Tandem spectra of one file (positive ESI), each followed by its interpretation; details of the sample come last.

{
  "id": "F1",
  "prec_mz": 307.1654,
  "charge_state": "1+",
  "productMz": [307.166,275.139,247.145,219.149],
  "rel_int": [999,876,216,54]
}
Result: Ion C16H23N2O4+, likely [M+H]+ of C16H22N2O4; structure open. Observed at 2.0 min.
Peaks:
- 219.149 C13H19N2O+ (loss of C3H4O3)
- 247.145 C14H19N2O2+ (loss of C2H4O2)
- 275.139 C15H19N2O3+ (loss of CH4O)
- 307.166 precursor

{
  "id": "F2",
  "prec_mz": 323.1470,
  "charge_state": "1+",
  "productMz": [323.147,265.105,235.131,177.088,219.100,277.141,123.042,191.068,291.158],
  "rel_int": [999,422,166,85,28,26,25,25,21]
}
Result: Ion C15H24NaO6+, likely [M+Na]+ of C15H24O6; structure open. Observed at 2.5 min.
Peaks:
- 123.042 C5H8NaO2+
- 177.088 C9H14NaO2+
- 191.068 C9H12NaO3+
- 219.100 C11H16NaO3+
- 235.131 C12H20NaO3+ (loss of C3H4O3)
- 265.105 C12H18NaO5+ (loss of C3H6O)
- 277.141 C14H22NaO4+ (loss of CH2O2)
- 323.147 precursor

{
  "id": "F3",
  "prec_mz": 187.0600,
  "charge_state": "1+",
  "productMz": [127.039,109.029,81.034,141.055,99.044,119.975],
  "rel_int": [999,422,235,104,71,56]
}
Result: Ion formula C8H11O5+; adduct and structure open. Observed at 0.4 min.
Peaks:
- 81.034 C5H5O+
- 99.044 C5H7O2+ (loss of C3H4O3)
- 109.029 C6H5O2+ (loss of C2H6O3)
- 127.039 C6H7O3+ (loss of C2H4O2)
- 141.055 C7H9O3+ (loss of CH2O2)
Structure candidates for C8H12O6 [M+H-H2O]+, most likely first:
- CC(=O)OC1C(O)C2COC(O2)C1O: 24%
- CC(=O)OC1C2OCC(O2)C(O)C1O: 17%
- something else: 59%

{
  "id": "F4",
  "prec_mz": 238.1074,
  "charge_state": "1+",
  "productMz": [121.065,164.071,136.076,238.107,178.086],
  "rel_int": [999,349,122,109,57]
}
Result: Ion formula C12H16NO4+; adduct and structure open. Observed at 2.4 min.
Peaks:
- 121.065 C8H9O+
- 136.076 C8H10NO+
- 164.071 C9H10NO2+ (loss of C3H6O2)
- 178.086 C10H12NO2+ (loss of C2H4O2)
- 238.107 precursor

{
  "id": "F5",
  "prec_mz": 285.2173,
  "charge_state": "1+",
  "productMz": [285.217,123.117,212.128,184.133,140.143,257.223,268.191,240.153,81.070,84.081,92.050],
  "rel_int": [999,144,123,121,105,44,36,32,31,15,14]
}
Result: Tentative composition C15H29N2O3+. Observed at 1.0 min.
Peaks:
- 81.070 C6H9+
- 84.081 C5H10N+
- 92.050 C6H6N+
- 123.117 C9H15+
- 140.143 C9H18N+
- 184.133 C10H18NO2+
- 212.128 C11H18NO3+ (loss of C4H11N)
- 257.223 C14H29N2O2+ (loss of CO)
- 268.191 C15H26NO3+ (loss of NH3)
- 285.217 precursor

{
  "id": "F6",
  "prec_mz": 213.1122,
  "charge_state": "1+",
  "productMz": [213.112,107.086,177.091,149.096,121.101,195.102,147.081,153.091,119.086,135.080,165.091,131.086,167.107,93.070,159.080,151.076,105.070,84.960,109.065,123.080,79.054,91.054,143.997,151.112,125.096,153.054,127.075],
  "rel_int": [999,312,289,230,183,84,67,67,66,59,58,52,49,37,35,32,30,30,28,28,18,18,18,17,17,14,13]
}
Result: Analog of 7,8-dihydroxy-3,5,7-trimethyl-8,8a-dihydro-1H-isochromen-6(7H)-one (CC1=CC2=C(C)C(=O)C(C)(O)C(O)C2CO1); mass difference -12.0000, -C. (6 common, 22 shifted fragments) Likely C11H16O4, observed as [M+H]+. The link is tentative. Observed at 2.3 min.
Peaks:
- 79.054 C6H7+
- 91.054 C7H7+
- 93.070 C7H9+
- 105.070 C8H9+
- 107.086 C8H11+
- 109.065 C7H9O+
- 119.086 C9H11+ (loss of C2H6O4)
- 121.101 C9H13+ (loss of C2H4O4)
- 123.080 C8H11O+ (loss of C3H6O3)
- 125.096 C8H13O+ (loss of C3H4O3)
- 131.086 C10H11+ (loss of CH6O4)
- 135.080 C9H11O+ (loss of C2H6O3)
- 147.081 C10H11O+ (loss of CH6O3)
- 149.096 C10H13O+ (loss of CH2O2 + H2O)
- 151.076 C9H11O2+ (loss of C2H6O2)
- 151.112 C10H15O+ (loss of CH2O3)
- 153.091 C9H13O2+ (loss of C2H4O2)
- 165.091 C10H13O2+ (loss of CH4O2)
- 167.107 C10H15O2+ (loss of CH2O2)
- 177.091 C11H13O2+ (loss of 2 H2O)
- 195.102 C11H15O3+ (loss of H2O)
- 213.112 precursor

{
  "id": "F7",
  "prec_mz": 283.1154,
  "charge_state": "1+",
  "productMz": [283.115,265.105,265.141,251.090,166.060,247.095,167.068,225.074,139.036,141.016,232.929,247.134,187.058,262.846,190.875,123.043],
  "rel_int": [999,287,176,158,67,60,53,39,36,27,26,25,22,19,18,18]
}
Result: Ion C12H20NaO6+, likely [M+Na]+ of C12H20O6; structure open. Observed at 2.3 min.
Peaks:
- 123.043 C5H8NaO2+
- 139.036 C5H8NaO3+
- 141.016 C4H6NaO4+
- 167.068 C7H12NaO3+
- 187.058 C6H12NaO5+ (loss of C6H8O)
- 225.074 C9H14NaO5+ (loss of C3H6O)
- 251.090 C11H16NaO5+ (loss of CH4O)
- 265.105 C12H18NaO5+ (loss of H2O)
- 283.115 precursor

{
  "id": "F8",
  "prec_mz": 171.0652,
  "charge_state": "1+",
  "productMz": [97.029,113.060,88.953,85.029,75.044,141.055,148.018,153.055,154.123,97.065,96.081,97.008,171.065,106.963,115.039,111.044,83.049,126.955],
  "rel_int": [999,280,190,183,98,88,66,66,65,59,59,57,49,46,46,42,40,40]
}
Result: Ion formula C8H11O4+; adduct and structure open. Observed at 0.4 min.
Peaks:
- 75.044 C3H7O2+ (loss of C5H4O2)
- 83.049 C5H7O+ (loss of C3H4O3)
- 85.029 C4H5O2+ (loss of C4H6O2)
- 97.029 C5H5O2+ (loss of C3H6O2)
- 97.065 C6H9O+ (loss of C2H2O3)
- 111.044 C6H7O2+ (loss of C2H4O2)
- 113.060 C6H9O2+ (loss of C2H2O2)
- 115.039 C5H7O3+ (loss of C3H4O)
- 141.055 C7H9O3+ (loss of CH2O)
- 153.055 C8H9O3+ (loss of H2O)
- 171.065 precursor

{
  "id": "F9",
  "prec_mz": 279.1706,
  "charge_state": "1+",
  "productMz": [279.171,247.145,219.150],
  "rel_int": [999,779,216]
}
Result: Ion C15H23N2O3+, likely [M+H]+ of C15H22N2O3; structure open. Observed at 2.4 min.
Peaks:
- 219.150 C13H19N2O+ (loss of C2H4O2)
- 247.145 C14H19N2O2+ (loss of CH4O)
- 279.171 precursor

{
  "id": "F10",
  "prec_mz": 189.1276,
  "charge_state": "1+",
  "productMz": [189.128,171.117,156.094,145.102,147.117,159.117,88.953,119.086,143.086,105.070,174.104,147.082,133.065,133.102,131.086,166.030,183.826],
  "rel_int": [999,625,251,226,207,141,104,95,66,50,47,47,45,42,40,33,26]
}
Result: Ion formula C13H17O+; adduct and structure open. Observed at 2.5 min.
Peaks:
- 105.070 C8H9+ (loss of C5H8O)
- 119.086 C9H11+ (loss of C4H6O)
- 131.086 C10H11+ (loss of C3H6O)
- 133.065 C9H9O+ (loss of C4H8)
- 133.102 C10H13+ (loss of C3H4O)
- 143.086 C11H11+ (loss of C2H6O)
- 145.102 C11H13+ (loss of C2H4O)
- 147.082 C10H11O+ (loss of C3H6)
- 147.117 C11H15+ (loss of C2H2O)
- 156.094 C12H12+•
- 159.117 C12H15+ (loss of CH2O)
- 171.117 C13H15+ (loss of H2O)
- 189.128 precursor

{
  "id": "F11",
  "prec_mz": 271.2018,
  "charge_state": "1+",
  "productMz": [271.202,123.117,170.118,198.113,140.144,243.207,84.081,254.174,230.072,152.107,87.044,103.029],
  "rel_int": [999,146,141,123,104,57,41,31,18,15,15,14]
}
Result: Ion C14H27N2O3+, likely [M+H]+ of C14H26N2O3; structure open. Observed at 0.6 min.
Peaks:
- 84.081 C5H10N+
- 87.044 C4H7O2+
- 123.117 C9H15+
- 140.144 C9H18N+
- 152.107 C9H14NO+
- 170.118 C9H16NO2+
- 198.113 C10H16NO3+ (loss of C4H11N)
- 243.207 C13H27N2O2+ (loss of CO)
- 254.174 C14H24NO3+ (loss of NH3)
- 271.202 precursor
Structure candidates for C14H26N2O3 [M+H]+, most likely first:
- CC1(C)CC(N(C=O)CCCC(=O)O)CC(C)(C)N1 (in silico): 16%
- CC1(C)CC(NC(=O)CCCC(=O)O)CC(C)(C)N1: 5%
- something else: 79%

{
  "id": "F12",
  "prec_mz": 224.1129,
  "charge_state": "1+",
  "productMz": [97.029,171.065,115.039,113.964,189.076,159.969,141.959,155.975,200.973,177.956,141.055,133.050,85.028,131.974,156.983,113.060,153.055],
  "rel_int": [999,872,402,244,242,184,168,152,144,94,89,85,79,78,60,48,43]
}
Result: Ion C8H18NO6+, likely [M+NH4]+ of C8H14O6; structure open. Observed at 0.5 min.
Peaks:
- 85.028 C4H5O2+
- 97.029 C5H5O2+
- 113.060 C6H9O2+
- 115.039 C5H7O3+
- 133.050 C5H9O4+ (loss of C3H9NO2)
- 141.055 C7H9O3+ (loss of CH9NO3)
- 153.055 C8H9O3+ (loss of H9NO3)
- 171.065 C8H11O4+ (loss of 2 H2O + NH3)
- 189.076 C8H13O5+ (loss of H2O + NH3)

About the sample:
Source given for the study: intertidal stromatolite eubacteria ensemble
Acquired on: Q Exactive
Preparation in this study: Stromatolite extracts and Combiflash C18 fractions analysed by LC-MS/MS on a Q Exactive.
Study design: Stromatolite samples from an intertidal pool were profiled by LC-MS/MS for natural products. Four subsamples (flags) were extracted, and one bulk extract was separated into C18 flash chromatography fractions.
Run details: setting: intertidal pool
Data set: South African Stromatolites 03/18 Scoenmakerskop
